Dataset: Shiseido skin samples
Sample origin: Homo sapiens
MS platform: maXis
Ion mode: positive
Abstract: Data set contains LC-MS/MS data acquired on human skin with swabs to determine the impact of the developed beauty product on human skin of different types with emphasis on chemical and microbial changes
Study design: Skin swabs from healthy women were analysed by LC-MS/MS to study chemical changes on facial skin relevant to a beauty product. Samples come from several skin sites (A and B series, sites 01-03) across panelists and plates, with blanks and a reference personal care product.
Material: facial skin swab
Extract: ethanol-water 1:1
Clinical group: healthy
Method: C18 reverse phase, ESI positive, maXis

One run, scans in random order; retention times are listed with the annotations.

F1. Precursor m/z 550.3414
	[533.318] 1.000 "C23H49O13+"
	[550.342] 0.830 "precursor"
	[133.088] 0.317 "C6H13O3+"
	[481.260] 0.266
	[534.317] 0.224 "C22H48NO13+"
	[177.113] 0.219 "C8H17O4+"
	[239.145] 0.099 "C17H19O+"
	[89.061] 0.094 "C4H9O2+"
	[535.329] 0.090
	[482.261] 0.079
	[221.140] 0.078 "C10H21O5+"
	[101.062] 0.072 "C5H9O2+"
	[145.088] 0.067 "C7H13O3+"
	[189.113] 0.058 "C9H17O4+"
	[207.120] 0.056
	[178.119] 0.046
	[251.158] 0.037
	[233.139] 0.037
	[295.180] 0.036
	[231.105] 0.035
	[296.840] 0.035
	[107.068] 0.034
	[185.083] 0.034
	[466.274] 0.033
	[507.009] 0.033
	[464.709] 0.032
	[158.100] 0.030
	[216.132] 0.030
	[249.151] 0.030
	[548.212] 0.030
	[87.041] 0.029
	[283.097] 0.029
	[315.146] 0.029
	[375.149] 0.029
	[278.129] 0.029
	[533.423] 0.028
F2. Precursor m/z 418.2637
	[401.238] 1.000 "C17H37O10+"
	[402.244] 0.218
	[133.084] 0.109 "C6H13O3+"
	[418.262] 0.103 "precursor"
	[403.244] 0.058
	[177.113] 0.046 "C8H17O4+"
	[101.062] 0.042
	[89.061] 0.042 "C4H9O2+"
	[145.087] 0.026
	[195.127] 0.021
	[251.150] 0.021
	[271.115] 0.020
F3. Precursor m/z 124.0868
	[124.087] 1.000 "precursor"
	[107.062] 0.029 "C6H7N2+"
	[83.060] 0.021 "C4H7N2+"
F4. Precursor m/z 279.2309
	[279.234] 1.000 "precursor"
	[107.085] 0.338 "C8H11+"
	[167.108] 0.338 "C10H15O2+"
	[261.220] 0.329 "C18H29O+"
	[121.100] 0.300 "C9H13+"
	[219.208] 0.264 "C16H27+"
	[243.210] 0.247 "C18H27+"
	[149.096] 0.225 "C10H13O+"
	[153.090] 0.144 "C9H13O2+"
	[135.117] 0.130 "C10H15+"
	[135.078] 0.123
	[137.097] 0.120 "C9H13O+"
	[95.087] 0.107 "C7H11+"
	[151.113] 0.103 "C10H15O+"
	[93.068] 0.092 "C7H9+"
	[137.141] 0.084
	[131.086] 0.082 "C10H11+"
	[109.104] 0.080
	[91.053] 0.076 "C7H7+"
	[149.022] 0.071
	[163.114] 0.063 "C11H15O+"
	[163.157] 0.062
	[165.163] 0.059 "C12H21+"
	[195.140] 0.059 "C12H19O2+"
	[269.921] 0.057
	[167.152] 0.053
	[177.165] 0.052 "C13H21+"
	[201.042] 0.051
	[220.934] 0.050
	[134.106] 0.049
	[209.150] 0.049
	[181.119] 0.048
	[233.226] 0.048 "C17H29+"
	[185.053] 0.046
	[263.243] 0.046
	[183.014] 0.045
F5. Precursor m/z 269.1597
	[269.159] 1.000 "precursor"
	[101.061] 0.421 "C5H9O2+"
	[89.060] 0.351 "C4H9O2+"
	[145.086] 0.324 "C7H13O3+"
	[163.098] 0.200 "C7H15O4+"
	[252.963] 0.142
	[107.068] 0.131
	[133.086] 0.114 "C6H13O3+"
	[125.085] 0.093
	[157.086] 0.085 "C8H13O3+"
	[151.096] 0.080 "C6H15O4+"
	[234.958] 0.067
	[225.137] 0.053
	[184.113] 0.051
	[216.940] 0.049
	[201.912] 0.048
	[152.098] 0.046
	[245.026] 0.046
	[119.072] 0.045 "C5H11O3+"
	[83.081] 0.043
	[163.128] 0.043
	[175.094] 0.043
	[154.057] 0.040
	[229.127] 0.040
	[217.078] 0.039
	[181.085] 0.039 "C10H13O3+"
	[145.110] 0.038
	[208.122] 0.038
	[263.039] 0.038
	[207.118] 0.036
	[251.166] 0.036
	[235.158] 0.012
	[252.281] 0.010
	[251.096] 0.009
F6. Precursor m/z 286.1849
	[269.161] 1.000 "C11H25O7+"
	[145.085] 0.176 "C7H13O3+"
	[270.163] 0.138
	[163.095] 0.122
	[101.058] 0.102
	[119.069] 0.071 "C5H11O3+"
	[154.059] 0.060
	[133.085] 0.058 "C6H13O3+"
	[89.061] 0.046 "C4H9O2+"
	[220.916] 0.042
	[207.123] 0.042 "C9H19O5+"
	[271.159] 0.041
	[161.083] 0.037
	[225.133] 0.036
	[267.004] 0.035
	[268.264] 0.034
	[151.098] 0.033
	[246.900] 0.031
	[247.975] 0.031
	[189.111] 0.030
	[286.186] 0.029 "precursor"
	[240.079] 0.023
	[269.271] 0.022
F7. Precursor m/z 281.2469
	[263.235] 1.000 "C18H31O+"
	[97.102] 0.492 "C7H13+"
	[245.228] 0.364 "C18H29+"
	[193.158] 0.359 "C13H21O+"
	[111.115] 0.351 "C8H15+"
	[281.247] 0.316 "precursor"
	[95.087] 0.269 "C7H11+"
	[165.130] 0.247
	[246.231] 0.241
	[149.130] 0.232
	[135.116] 0.211 "C10H15+"
	[109.097] 0.181
	[133.103] 0.174 "C10H13+"
	[189.156] 0.150
	[207.173] 0.149 "C14H23O+"
	[105.066] 0.147
	[212.170] 0.147
	[151.108] 0.146
	[153.165] 0.140 "C11H21+"
	[171.136] 0.136
	[153.132] 0.134
	[265.245] 0.130
	[161.134] 0.128
	[185.155] 0.127 "C11H21O2+"
	[179.142] 0.121 "C12H19O+"
	[107.085] 0.116 "C8H11+"
	[152.134] 0.113
	[147.121] 0.113
	[91.055] 0.103 "C7H7+"
	[213.087] 0.102
	[167.144] 0.099 "C11H19O+"
	[111.081] 0.098 "C7H11O+"
	[127.112] 0.092 "C8H15O+"
	[98.109] 0.091
	[125.096] 0.091 "C8H13O+"
	[109.062] 0.089
F8. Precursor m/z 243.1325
	[197.127] 1.000 "C10H17N2O2+"
	[243.133] 0.886 "precursor"
	[132.102] 0.256 "C6H14NO2+"
	[225.128] 0.097
	[224.935] 0.094
	[193.914] 0.089
	[86.099] 0.081
	[137.099] 0.079
	[207.050] 0.079
	[193.070] 0.074
	[207.065] 0.074
	[171.042] 0.049 "C6H7N2O4+"
	[133.105] 0.046
	[199.174] 0.034
	[192.093] 0.030
F9. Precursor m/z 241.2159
	[223.206] 1.000 "C15H27O+"
	[205.193] 0.718 "C15H25+"
	[241.217] 0.302 "precursor"
	[149.133] 0.171
	[139.109] 0.163
	[111.079] 0.154 "C7H11O+"
	[125.096] 0.138 "C8H13O+"
	[181.159] 0.137 "C12H21O+"
	[185.153] 0.127 "C11H21O2+"
	[123.117] 0.122 "C9H15+"
	[143.107] 0.121 "C8H15O2+"
	[109.101] 0.119 "C8H13+"
	[153.130] 0.119
	[206.202] 0.117
	[97.098] 0.110
	[85.102] 0.094 "C6H13+"
	[121.102] 0.077 "C9H13+"
	[217.073] 0.075
	[163.151] 0.070
	[95.083] 0.069
	[137.170] 0.066
	[157.122] 0.063 "C9H17O2+"
	[224.212] 0.060
	[107.086] 0.060 "C8H11+"
	[135.116] 0.056
	[207.203] 0.054
	[83.101] 0.051
	[157.159] 0.051 "C10H21O+"
	[167.142] 0.051 "C11H19O+"
	[99.082] 0.049 "C6H11O+"
	[167.019] 0.049
	[205.226] 0.048
	[196.118] 0.048
	[115.077] 0.044 "C6H11O2+"
	[134.090] 0.044
	[159.128] 0.044
F10. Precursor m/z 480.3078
	[339.289] 1.000 "C21H39O3+"
	[340.294] 0.216
	[480.313] 0.107 "precursor"
	[308.299] 0.100
	[121.103] 0.043 "C9H13+"
	[206.154] 0.042 "C13H20NO+"
	[140.093] 0.041
	[99.081] 0.039
	[394.852] 0.037
	[149.054] 0.036
	[309.301] 0.036
	[247.238] 0.036
	[135.104] 0.031
	[475.289] 0.031
	[133.088] 0.031
	[193.100] 0.030
	[89.059] 0.030
	[214.161] 0.028
	[396.151] 0.027
	[250.169] 0.027
	[249.104] 0.026
	[174.884] 0.025
	[288.176] 0.025
	[241.026] 0.023
	[274.144] 0.023
	[292.221] 0.023
	[425.289] 0.023
	[216.067] 0.023
	[341.299] 0.023
	[201.130] 0.023
	[265.252] 0.023
	[451.266] 0.022
	[183.170] 0.022
	[229.144] 0.022
	[249.244] 0.022
	[217.112] 0.021
F11. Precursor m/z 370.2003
	[149.023] 1.000 "C8H5O3+"
	[233.118] 0.174 "C14H17O3+"
	[268.098] 0.118 "C16H14NO3+"
	[150.028] 0.106
	[167.034] 0.077 "C8H7O4+"
	[370.201] 0.050 "precursor"
	[234.121] 0.030
F12. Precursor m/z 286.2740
	[286.276] 1.000 "precursor"
	[268.264] 0.261 "C17H34NO+"
	[76.077] 0.214 "C3H10NO+"
	[269.252] 0.068
	[131.002] 0.041
	[93.071] 0.032 "C7H9+"
	[114.968] 0.032
	[165.120] 0.029
	[240.129] 0.022
	[248.945] 0.019
F13. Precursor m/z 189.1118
	[189.112] 1.000 "precursor"
	[125.095] 0.201 "C8H13O+"
	[171.101] 0.155 "C9H15O3+"
	[97.102] 0.082 "C7H13+"
	[153.090] 0.036 "C9H13O2+"
	[98.103] 0.034
	[143.112] 0.033
	[172.100] 0.017
	[134.940] 0.017
	[155.108] 0.016
	[107.083] 0.016
	[170.958] 0.014
F14. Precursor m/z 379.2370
	[250.086] 1.000 "C16H12NO2+ from *OC(=O)C(C#N)=C(c1ccccc1)c1ccccc1"
	[232.076] 0.443
	[251.089] 0.202
	[233.078] 0.101
	[204.081] 0.086 "C15H10N+ from *C(C#N)=C(c1ccccc1)c1ccccc1"
	[205.082] 0.034

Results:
F1 (550.3414): Composition C23H52NO13+; not identified further. tR 2.7 min.
F2 (418.2637): Composition C17H40NO10+; not identified further. Another ion of the same compound would help confirm this. tR 2.4 min.
F3 (124.0868): Composition C6H10N3+; not identified further. tR 8.4 min.
F4 (279.2309): Composition C18H31O2+; not identified further. tR 6.3 min.
F5 (269.1597): C11H25O7+; most likely C11H24O7 as [M+H]+. No structure assigned. tR 1.4 min.
Possible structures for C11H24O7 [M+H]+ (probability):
- 1,3-bis[2-(2-hydroxyethoxy)ethoxy]propan-2-ol, OCCOCCOCC(O)COCCOCCO, p=15%
- OCCOCCOCCOCC(O)COCCO (in silico), p=8%
- OCCOCCOCCOCCOCC(O)CO, p=8%
- 2-[2-[1,3-bis(2-hydroxyethoxy)propan-2-yloxy]ethoxy]ethanol, OCCOCCOC(COCCO)COCCO, p=4%
- other, p=65%
F6 (286.1849): C11H28NO7+; most likely C11H24O7 as [M+NH4]+. No structure assigned. tR 1.5 min.
Possible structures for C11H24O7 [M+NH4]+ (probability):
- 1,3-bis[2-(2-hydroxyethoxy)ethoxy]propan-2-ol, OCCOCCOCC(O)COCCOCCO, p=27%
- OCCOCC(CO)(COCCO)COCCO, p=10%
- COCC(O)COCC(O)COCC(O)COC, p=5%
- COCC(CO)(CO)COCC(CO)(CO)CO, p=4%
- OCCOCCOCCOCC(CO)(CO)CO, p=4%
- other, p=50%
F7 (281.2469): Composition C18H33O2+; not identified further. tR 7.3 min.
F8 (243.1325): C11H19N2O4+; most likely C11H18N2O4 as [M+H]+. No structure assigned. tR 2.3 min.
Possible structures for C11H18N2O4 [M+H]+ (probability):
- Pyroglutamylleucine, CC(C)CC(NC(=O)C1CCC(=O)N1)C(=O)O, p=34%
- PyroglutamylIsoleucine, CCC(C)C(NC(=O)C1CCC(=O)N1)C(=O)O, p=26%
- 2-[(5-oxopyrrolidine-2-carbonyl)amino]hexanoic acid, CCCCC(NC(=O)C1CCC(=O)N1)C(=O)O, p=6%
- other, p=34%
F9 (241.2159): C15H29O2+; most likely C15H28O2 as [M+H]+. No structure assigned. tR 6.9 min.
F10 (480.3078): Lipid: LPE 18:1 (C23H46NO7P, [M+H]+). tR 5.9 min.
F11 (370.2003): Composition C22H28NO4+; not identified further. tR 6.5 min.
F12 (286.2740): Composition C17H36NO2+; not identified further. tR 6.3 min.
Possible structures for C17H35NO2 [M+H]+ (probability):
- N-(3-hydroxypropyl)tetradecanamide, CCCCCCCCCCCCCC(=O)NCCCO, p=20%
- N-(2-hydroxypropyl)tetradecanamide, CCCCCCCCCCCCCC(=O)NCC(C)O, p=9%
- other, p=71%
F13 (189.1118): [M+H]+ of C9H16O4. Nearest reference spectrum Azelaic acid, O=C(O)CCCCCCCC(=O)O; the fit is partial, so an isomer is as likely. Lipid shorthand: FA 9:1;O2. tR 3.1 min.
F14 (379.2370): C24H27NO2, seen as [M+NH4]+; assigned to Octocrylene, CCCCC(CC)COC(=O)C(C#N)=C(c1ccccc1)c1ccccc1. tR 7.3 min.
Possible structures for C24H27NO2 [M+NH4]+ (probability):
- Octocrylene, CCCCC(CC)COC(=O)C(C#N)=C(c1ccccc1)c1ccccc1, p=92%
- other, p=8%
